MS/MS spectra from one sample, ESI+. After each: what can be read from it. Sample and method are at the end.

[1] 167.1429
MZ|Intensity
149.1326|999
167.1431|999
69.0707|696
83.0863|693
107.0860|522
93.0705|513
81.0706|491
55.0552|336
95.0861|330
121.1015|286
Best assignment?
Ion formula C11H19O+; adduct and structure open. CE 27.5.

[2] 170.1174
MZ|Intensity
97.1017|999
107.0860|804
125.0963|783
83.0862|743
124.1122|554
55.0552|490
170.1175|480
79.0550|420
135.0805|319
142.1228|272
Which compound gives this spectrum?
Main product ions: 125.0963 C8H13O+, 107.0860 C8H11+, 97.1017 C7H13+, 83.0862 C6H11+. Level 3: related to the [M+H-H2O]+ ion of Azelaic acid, O=C(O)CCCCCCCC(=O)O, with +HN -O (-0.9840 Da). That gives C9H16NO2+. Treat the relationship as a lead only. CE 27.5.

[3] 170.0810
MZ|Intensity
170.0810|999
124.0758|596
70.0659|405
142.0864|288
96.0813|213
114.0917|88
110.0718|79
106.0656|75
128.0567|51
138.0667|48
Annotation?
Ion formula C8H12NO3+; adduct and structure open. CE 27.5.
Chance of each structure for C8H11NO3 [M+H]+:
CC1OC(=O)C2CCCN2C1=O (0.13)
other (0.87)

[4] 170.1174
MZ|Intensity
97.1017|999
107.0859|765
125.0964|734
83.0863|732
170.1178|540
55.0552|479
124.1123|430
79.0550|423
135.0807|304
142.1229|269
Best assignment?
Assigned ions: 125.0964 C8H13O+, 107.0859 C8H11+, 97.1017 C7H13+, 83.0863 C6H11+. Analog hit: Azelaic acid | O=C(O)CCCCCCCC(=O)O | [M+H-H2O]+ | delta -0.9840 | +HN -O. That gives C9H16NO2+. The scaffold is a hypothesis. CE 27.5.

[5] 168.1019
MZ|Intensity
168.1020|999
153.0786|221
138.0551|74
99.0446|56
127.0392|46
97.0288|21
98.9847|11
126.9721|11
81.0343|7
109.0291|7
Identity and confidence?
Fragments: 138.0551 C7H8NO2+, 99.0446 C5H7O2+, 97.0288 C5H5O2+. Likely formula C9H13NO2 ([M+H]+, ion C9H14NO2+). CE 27.5.

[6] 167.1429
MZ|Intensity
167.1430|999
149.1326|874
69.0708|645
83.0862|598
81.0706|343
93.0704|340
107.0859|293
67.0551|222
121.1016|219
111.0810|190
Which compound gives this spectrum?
Fragment formulas: 149.1326 C11H17+, 83.0862 C6H11+, 81.0706 C6H9+, 69.0708 C5H9+. Ion formula C11H19O+; adduct and structure open. CE 27.5.

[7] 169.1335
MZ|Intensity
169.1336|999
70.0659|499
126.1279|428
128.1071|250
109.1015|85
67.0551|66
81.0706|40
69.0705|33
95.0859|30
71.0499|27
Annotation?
Fragment formulas: 128.1071 C7H14NO+, 126.1279 C8H16N+, 109.1015 C8H13+, 81.0706 C6H9+, 70.0659 C4H8N+, 67.0551 C5H7+. Ion formula C9H17N2O+; adduct and structure open. CE 27.5.

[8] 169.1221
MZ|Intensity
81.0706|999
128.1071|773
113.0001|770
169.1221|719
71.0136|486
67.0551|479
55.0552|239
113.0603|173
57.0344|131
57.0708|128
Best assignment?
Peaks explained: 81.0706 C6H9+, 71.0136 C3H3O2+. Ion formula C10H17O2+; adduct and structure open. CE 27.5.

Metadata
Organism listed for the study: Astragalus membranaceus
Instrument: Q Exactive
Project: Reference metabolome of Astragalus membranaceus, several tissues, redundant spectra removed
